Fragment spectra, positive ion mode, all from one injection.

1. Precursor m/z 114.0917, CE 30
Dominant, above 60% of base peak:
114.0918 [precursor]
Minor, 5-25%:
79.0551 [C6H7+ (loss of H2O + NH3)],96.0815 [C6H10N+ (loss of H2O)],69.0708 [C5H9+ (loss of CH3NO)]
Trace, below 5%:
97.0656 [C6H9O+ (loss of NH3)],58.0660,86.0972 [C5H12N+ (loss of CO)],72.0815 [C4H10N+ (loss of C2H2O)],67.0554 [C5H7+ (loss of CH5NO)],68.0505 [C4H6N+ (loss of C2H6O)]
C6H11NO, seen as [M+H]+. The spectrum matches Caprolactam, C1CCCC(=O)NC1 (MSI level 2). The isomer Cyclohexanone oxime (ON=C1CCCCC1) fits about as well. Belongs to Organoheterocyclic compounds / Lactams. Eluted at 769 s.

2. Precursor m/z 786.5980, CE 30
Dominant, above 60% of base peak:
184.0736 [C5H15NO4P+]
Major, 25-60%:
86.0971 [C5H12N+]
Minor, 5-25%:
125.0001 [C2H6O4P+],60.0817 [C3H10N+]
Trace, below 5%:
104.1074,71.0737
Lipid: PC 36:2 (C44H84NO8P, [M+H]+). Eluted at 769 s.

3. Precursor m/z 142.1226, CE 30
Dominant, above 60% of base peak:
60.0453 [C2H6NO+ (loss of C6H10)],142.1228 [precursor]
Major, 25-60%:
83.0862 [C6H11+ (loss of C2H5NO)]
Minor, 5-25%:
55.0551 [C4H7+ (loss of C4H9NO)]
Ion C8H16NO+, likely [M+H]+ of C8H15NO; structure open. Confidence 0.92. Eluted at 770 s.
Structure candidates for C8H15NO [M+H]+, most likely first: N-Cyclohexylacetamide, CC(=O)NC1CCCCC1 (0.47) | something else (0.53)

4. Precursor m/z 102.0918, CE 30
Dominant, above 60% of base peak:
74.0972 [C4H12N+ (loss of CO)],102.0919 [precursor]
Major, 25-60%:
58.0660 [C3H8N+ (loss of C2H4O)]
Minor, 5-25%:
74.0606 [C3H8NO+ (loss of C2H4)],72.0816 [C4H10N+ (loss of CH2O)],59.0738
Ion formula C5H12NO+; adduct and structure open. Confidence 0.94. Eluted at 770 s.

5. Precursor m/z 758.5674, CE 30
Dominant, above 60% of base peak:
184.0736 [C5H15NO4P+]
Major, 25-60%:
86.0971 [C5H12N+]
Minor, 5-25%:
125.0001 [C2H6O4P+],73.0476,60.0817 [C3H10N+]
Trace, below 5%:
149.0451 [C5H9O5+],299.0627,71.0737,167.0557,104.1075,225.0428,91.0580,185.0773
Fragments are those of a phosphatidylcholine. Mass fits PC 34:2, C42H80NO8P, as [M+H]+. Only the total of carbons and double bonds is known. Eluted at 771 s.

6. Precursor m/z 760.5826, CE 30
Dominant, above 60% of base peak:
184.0735 [C5H15NO4P+]
Major, 25-60%:
86.0971 [C5H12N+]
Minor, 5-25%:
125.0001 [C2H6O4P+],60.0817 [C3H10N+]
Trace, below 5%:
71.0737,185.0770,104.1075,98.9847,73.0475,87.1004
Level 3: PC 34:1 | C42H82NO8P | [M+H]+. Eluted at 771 s.

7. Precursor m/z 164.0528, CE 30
Dominant, above 60% of base peak:
164.0531 [precursor]
Minor, 5-25%:
149.0296 [C8H7NS+•]
Trace, below 5%:
82.0661 [C5H8N+ (loss of C4H2S)],133.0288,130.0651 [C9H8N+ (loss of H2S)],132.0806 [C9H10N+ (loss of S)],129.8598,100.0763,94.9227
Ion formula C9H10NS+; adduct and structure open. Confidence 0.99. Eluted at 772 s.

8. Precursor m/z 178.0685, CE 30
Dominant, above 60% of base peak:
178.0688 [precursor]
Major, 25-60%:
163.0453 [C9H9NS+•]
Minor, 5-25%:
136.0219 [C7H6NS+ (loss of C3H6)]
Trace, below 5%:
164.9431,164.9662,165.0205
Ion formula C10H12NS+; adduct and structure open. Confidence 0.99. Eluted at 773 s.

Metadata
Organism: Homo sapiens
Acquired on: Thermo Q Exactive Orbitrap
Sample: method: positive mode, reversed phase; strain: T24 bladder cancer cell line; time: 24 h; material: cultured cells; treatment: normoxia (control); chromatography: Reversed phase; Acquity UPLC HSS T3 (150 x 2.1mm,1.8um)
Project: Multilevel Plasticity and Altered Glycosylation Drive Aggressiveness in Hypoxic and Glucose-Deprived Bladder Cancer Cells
